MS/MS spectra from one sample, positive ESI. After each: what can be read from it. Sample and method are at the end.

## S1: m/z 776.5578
184.073 (4, C5H15NO4P+), 294.315 (1), 307.298 (2, C21H39O+), 385.274 (39, C25H37O3+), 392.292 (18), 508.281 (2, C27H43NO6P+), 635.538 (11, C43H71O3+ loss of C2H8NO4P), 758.549 (1), 776.561 (100, precursor)
-> The ion is C45H79NO7P+. Likely class: Glycerophospholipids. Retention time: 7.3 min.

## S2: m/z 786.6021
86.098 (1), 125.000 (3, C2H6O4P+), 184.073 (33, C5H15NO4P+), 184.850 (2), 184.864 (1), 184.961 (2), 185.067 (2), 185.168 (1), 502.328 (1), 524.370 (3, C26H55NO7P+), 603.532 (1), 784.078 (9), 786.598 (100, precursor)
-> Level 3: PC 36:2 | C44H84NO8P | [M+H]+. Only the total of carbons and double bonds is known. Retention time: 7.0 min.

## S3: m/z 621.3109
215.144 (1, C15H19O+), 223.052 (5, C11H12O3P+), 271.207 (4, C19H27O+), 279.116 (5), 335.178 (6), 397.061 (2, C17H19O7P2+), 433.155 (2, C19H31O7P2+ loss of C14H20), 453.124 (9, C21H27O7P2+ loss of C12H24), 509.187 (32, C25H35O7P2+ loss of C8H16), 565.250 (23, C29H43O7P2+ loss of C4H8), 621.312 (100, precursor)
-> Ion C33H51O7P2+, likely [M+H]+ of C33H50O7P2; structure open. Likely class: Benzene and substituted derivatives. Retention time: 5.0 min.
Structure candidates for C33H50O7P2 [M+H]+, most likely first: CC(C)(C)c1ccc(OP2OCC3(CO2)COP(=O)(Oc2ccc(C(C)(C)C)cc2C(C)(C)C)OC3)c(C(C)(C)C)c1: 30%; CC(C)(C)c1ccc(OP2(=O)OCC3(CO2)COP(=O)(c2ccc(C(C)(C)C)cc2C(C)(C)C)OC3)c(C(C)(C)C)c1 (in silico): 4%; something else: 66%

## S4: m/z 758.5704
86.098 (2, C5H12N+), 125.000 (4, C2H6O4P+), 184.072 (40, C5H15NO4P+), 184.850 (2), 184.863 (2), 184.961 (3), 185.067 (3), 185.168 (3), 496.339 (4, C24H51NO7P+), 502.327 (2), 756.136 (10), 758.565 (100, precursor)
-> PC 34:2, C42H80NO8P, [M+H]+; phosphatidylcholine by its class-specific fragments. Sum composition; the individual chains are not resolved. Retention time: 6.5 min.

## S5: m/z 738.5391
203.181 (1, C15H23+), 269.223 (1), 280.306 (1), 293.284 (1, C20H37O+), 361.273 (31, C23H37O3+), 361.308 (1), 378.279 (20), 452.313 (2, C22H47NO6P+), 484.283 (1, C25H43NO6P+), 597.524 (12, C40H69O3+ loss of C2H8NO4P), 720.524 (2), 720.556 (1), 738.542 (100, precursor)
-> Ion C42H77NO7P+, likely [M+H]+ of C42H76NO7P; structure open. Likely class: Glycerophospholipids. Retention time: 7.0 min.

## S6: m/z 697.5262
514.458 (20), 638.452 (31, C34H66NNaO6P+ loss of C3H9N), 697.525 (100, precursor)
-> Lipid SM 32:1;O2 (C37H75N2O6P, [M+Na]+); chains and positions are not fixed. Retention time: 5.2 min.

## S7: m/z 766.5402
184.073 (17, C5H15NO4P+), 339.289 (8, C21H39O3+), 625.519 (100, C41H69O4+ loss of C2H8NO4P), 758.569 (6)
-> The ion is C43H77NO8P+. Likely class: Glycerophospholipids. Retention time: 6.6 min.

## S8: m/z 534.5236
252.268 (7, C17H34N+), 264.268 (84, C18H34N+), 282.279 (11, C18H36NO+), 504.513 (3), 516.514 (8, C35H66NO+ loss of H2O), 534.524 (100, precursor)
-> The ion is C35H68NO2+. Likely class: Sphingolipids. Retention time: 7.2 min.

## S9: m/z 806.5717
86.098 (1), 125.000 (3, C2H6O4P+), 184.073 (29, C5H15NO4P+), 184.849 (2), 184.962 (2), 185.067 (2), 185.168 (1), 496.338 (2, C24H51NO7P+), 550.329 (1, C30H49NO6P+), 623.499 (1), 803.981 (8), 806.565 (100, precursor)
-> phosphatidylcholine; PC 38:6; C46H80NO8P; [M+H]+. Sum composition; the individual chains are not resolved. Retention time: 6.3 min.

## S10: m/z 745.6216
184.073 (37, C5H15NO4P+), 603.532 (1), 604.537 (13), 727.614 (1), 745.616 (100, precursor)
-> sphingomyelin; SM 37:1;O2; C42H85N2O6P; [M+H]+. Sum composition; the individual chains are not resolved. Retention time: 7.0 min.

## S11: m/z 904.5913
341.306 (5, C21H41O3+), 627.534 (100, C41H71O4+), 887.558 (17, C47H84O13P+ loss of NH3), 904.588 (13, precursor)
-> Ion C47H87NO13P+, likely [M+NH4]+ of C47H83O13P; structure open. Retention time: 5.9 min.

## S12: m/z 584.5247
285.243 (7, C17H33O3+), 311.257 (20, C19H35O3+), 313.273 (22, C19H37O3+), 339.289 (8, C21H39O3+), 549.488 (100, C35H65O4+ loss of H2O + NH3), 567.499 (4, C35H67O5+ loss of NH3), 584.525 (17, precursor)
-> Fragments are those of a diacylglycerol. Mass fits DG 32:1, C35H66O5, as [M+NH4]+. Retention time: 7.6 min.

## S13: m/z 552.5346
252.268 (8, C17H34N+), 264.269 (93, C18H34N+), 282.279 (13, C18H36NO+), 504.514 (4), 516.513 (12, C35H66NO+ loss of 2 H2O), 534.525 (100, C35H68NO2+ loss of H2O), 552.535 (18, precursor)
-> Level 3: Cer 18:1;O2/17:0 | C35H69NO3 | [M+H]+. Double-bond positions are not determined. Retention time: 7.3 min.

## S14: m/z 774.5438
184.073 (62, C5H15NO4P+), 185.077 (15), 186.077 (6), 385.274 (100, C25H37O3+), 390.277 (44), 508.282 (6, C27H43NO6P+), 633.524 (30, C43H69O3+ loss of C2H8NO4P), 756.531 (4), 758.574 (4), 772.585 (3)
-> The ion is C45H77NO7P+. Retention time: 6.8 min.

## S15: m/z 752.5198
146.983 (1), 184.072 (1), 547.468 (3), 569.452 (11), 693.444 (12, C37H67NaO8P+ loss of C3H9N), 735.454 (1), 750.076 (1), 752.519 (100, precursor)
-> Ion C40H76NNaO8P+, likely [M+Na]+ of C40H76NO8P; structure open. Likely class: Glycerophospholipids. Retention time: 5.8 min.

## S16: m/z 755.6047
184.073 (32, C5H15NO4P+), 572.472 (3), 696.462 (4), 733.555 (1), 737.596 (1, C43H82N2O5P+ loss of H2O), 755.603 (100, precursor)
-> sphingomyelin; SM 38:3;O2; C43H83N2O6P; [M+H]+. Sum composition; the individual chains are not resolved. Retention time: 6.3 min.

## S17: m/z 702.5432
266.284 (1), 279.269 (2, C19H35O+), 311.257 (7, C19H35O3+), 313.273 (7, C19H37O3+), 339.288 (41, C21H39O3+), 364.260 (19, C18H39NO4P+), 390.273 (3), 392.289 (3, C20H43NO4P+), 462.295 (2, C23H45NO6P+), 561.524 (15, C37H69O3+ loss of C2H8NO4P), 702.541 (100, precursor)
-> Ion C39H77NO7P+, likely [M+H]+ of C39H76NO7P; structure open. Retention time: 7.3 min.

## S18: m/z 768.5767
184.073 (7), 579.534 (100, C37H71O4+ loss of C3H12NO6P), 751.548 (6, C40H80O10P+ loss of NH3), 758.565 (12), 759.572 (23), 760.574 (18), 761.576 (6), 768.573 (9, precursor)
-> Fragments are those of a phosphatidylglycerol (or its isomer BMP). Mass fits PG 34:0, C40H79O10P, as [M+NH4]+. Sum composition; the individual chains are not resolved. Retention time: 6.4 min.

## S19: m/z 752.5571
203.179 (5, C15H23+), 269.226 (4, C20H29+), 294.315 (5, C20H40N+), 307.300 (6, C21H39O+), 361.274 (100, C23H37O3+), 392.293 (74), 466.328 (4), 484.282 (12, C25H43NO6P+), 611.540 (46, C41H71O3+ loss of C2H8NO4P), 734.546 (6, C43H77NO6P+ loss of H2O), 752.556 (91, precursor)
-> Lipid PE O-38:5 (C43H78NO7P, [M+H]+); chains and positions are not fixed. Retention time: 7.4 min.

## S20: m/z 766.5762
184.073 (24, C5H15NO4P+), 579.534 (1, C37H71O4+ loss of C7H10NO3P), 580.538 (6), 581.542 (2), 623.501 (2), 624.507 (3), 625.509 (18), 732.553 (10), 733.557 (7), 749.552 (1), 758.568 (11), 766.571 (100, precursor)
-> Lipid: PC O-36:5 (C44H80NO7P, [M+H]+). Retention time: 6.3 min.

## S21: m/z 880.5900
603.534 (100, C39H71O4+), 845.620 (4), 863.562 (19, C45H84O13P+ loss of NH3), 880.584 (13, precursor)
-> Level 3: PI 36:2 | C45H83O13P | [M+NH4]+. Sum composition; the individual chains are not resolved. Retention time: 5.9 min.

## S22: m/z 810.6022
86.098 (1), 125.000 (2, C2H6O4P+), 184.073 (30, C5H15NO4P+), 184.961 (2), 524.371 (2, C26H55NO7P+), 526.329 (1), 807.998 (7), 810.598 (100, precursor)
-> Lipid: PC 38:4 (C46H84NO8P, [M+H]+). Retention time: 7.0 min.

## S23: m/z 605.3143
213.163 (3, C16H21+), 215.143 (6, C15H19O+), 223.052 (12, C11H12O3P+), 241.062 (4), 243.174 (3, C17H23O+), 271.206 (17, C19H27O+), 279.114 (38, C15H20O3P+), 297.125 (7), 335.177 (32), 343.086 (5), 361.096 (3), 493.190 (6), 549.252 (9), 605.312 (100, precursor)
-> [M+H]+ of C33H50O6P2. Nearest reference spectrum Bis (2,4-di-tert-butylphenyl) pentaerythritol diphosphite, CC(C)(C)c1ccc(OP2OCC3(COP(Oc4ccc(C(C)(C)C)cc4C(C)(C)C)OC3)CO2)c(C(C)(C)C)c1; the fit is partial, so an isomer is as likely. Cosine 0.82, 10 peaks. Retention time: 7.3 min.

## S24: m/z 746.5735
184.073 (30, C5H15NO4P+), 605.551 (100, C39H73O4+ loss of C2H8NO4P)
-> The ion is C41H81NO8P+. Likely class: Glycerophospholipids. Retention time: 7.5 min.

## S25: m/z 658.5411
201.165 (4), 267.210 (8, C20H27+), 269.226 (5, C20H29+), 285.225 (9), 287.234 (9), 311.261 (5), 337.275 (58, C21H37O3+), 339.289 (49, C21H39O3+), 359.256 (10, C23H35O3+), 361.276 (7), 549.472 (4), 623.504 (65, C41H67O4+ loss of H2O + NH3), 641.515 (64, C41H69O5+ loss of NH3), 658.545 (100, precursor)
-> DG 38:6, C41H68O5, [M+NH4]+; diacylglycerol by its class-specific fragments. Retention time: 7.4 min.

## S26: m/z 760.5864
86.098 (2), 125.000 (4, C2H6O4P+), 184.073 (45, C5H15NO4P+), 184.850 (3), 184.865 (2), 184.962 (3), 185.069 (4), 185.169 (2), 496.340 (4, C24H51NO7P+), 504.344 (2), 577.517 (2), 758.148 (11), 760.582 (100, precursor)
-> Fragments are those of a phosphatidylcholine. Mass fits PC 34:1, C42H82NO8P, as [M+H]+. Retention time: 6.8 min.

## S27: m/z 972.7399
264.267 (15, C18H34N+), 612.606 (16, C42H78NO+), 630.621 (75, C42H80NO2+), 648.619 (19), 792.675 (7, C48H90NO7+ loss of C6H12O6), 954.724 (92, C54H100NO12+ loss of H2O), 955.560 (4), 972.736 (100, precursor)
-> [M+H]+ of Hex2Cer 18:1;O2/24:1, C54H101NO13; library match, given at the level the spectrum supports. Double-bond positions are not determined. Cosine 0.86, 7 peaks. Retention time: 7.8 min.

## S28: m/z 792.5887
184.073 (54, C5H15NO4P+), 185.076 (4), 651.532 (2), 758.568 (46), 759.571 (36), 782.567 (26), 783.573 (21), 784.580 (29), 785.587 (19), 792.585 (100, precursor)
-> ether phosphatidylcholine; PC O-38:6; C46H82NO7P; [M+H]+. Only the total of carbons and double bonds is known. Retention time: 6.5 min.

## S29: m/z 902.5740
339.293 (6), 625.516 (100), 885.552 (19, C47H82O13P+ loss of NH3), 902.585 (24)
-> phosphatidylinositol; PI 38:5; C47H81O13P; [M+NH4]+. Retention time: 5.5 min.

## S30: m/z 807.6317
184.074 (9), 185.077 (1), 624.569 (10), 748.562 (17, C42H80NNaO6P+ loss of C3H9N), 749.614 (1, C44H87NaO5P+ loss of CH2N2O), 762.599 (1), 786.608 (1), 805.046 (1), 807.628 (100, precursor)
-> Lipid SM 40:2;O2 (C45H89N2O6P, [M+Na]+); chains and positions are not fixed. Retention time: 7.4 min.

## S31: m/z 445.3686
85.099 (3), 139.076 (14, C8H11O2+), 165.094 (3), 203.106 (3, C13H15O2+), 205.196 (3, C15H25+), 289.285 (4), 307.299 (12, C21H39O+ loss of C8H10O2), 319.232 (4), 333.253 (3), 409.349 (5, C29H45O+ loss of 2 H2O), 417.376 (7), 427.358 (6, C29H47O2+ loss of H2O), 428.296 (4), 445.370 (100, precursor)
-> The ion is C29H49O3+. Retention time: 5.2 min.

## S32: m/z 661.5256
184.074 (44, C5H15NO4P+), 643.521 (1), 661.529 (100, precursor)
-> Level 3: SM 31:1;O2 | C36H73N2O6P | [M+H]+. Only the total of carbons and double bonds is known. Retention time: 5.0 min.

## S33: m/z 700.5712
264.269 (38, C18H34N+), 282.276 (4), 502.495 (11, C34H64NO+ loss of C6H14O7), 504.513 (4), 520.508 (40, C34H66NO2+ loss of C6H12O6), 538.522 (6, C34H68NO3+ loss of C6H10O5), 682.559 (100, C40H76NO7+ loss of H2O), 683.479 (16), 700.567 (39, precursor)
-> Fragments are those of a hexosylceramide. Mass fits HexCer 18:1;O2/16:0, C40H77NO8, as [M+H]+. Double-bond positions are not determined. Retention time: 6.2 min.

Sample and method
Organism: Homo sapiens
Study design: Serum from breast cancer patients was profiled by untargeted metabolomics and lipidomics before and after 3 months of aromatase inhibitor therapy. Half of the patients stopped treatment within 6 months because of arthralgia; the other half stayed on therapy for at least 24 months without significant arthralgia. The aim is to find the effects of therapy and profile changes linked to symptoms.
Material: serum
Time: 3 months
Clinical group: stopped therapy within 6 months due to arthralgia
Method: positive mode
Treatment: aromatase inhibitor therapy
Dataset: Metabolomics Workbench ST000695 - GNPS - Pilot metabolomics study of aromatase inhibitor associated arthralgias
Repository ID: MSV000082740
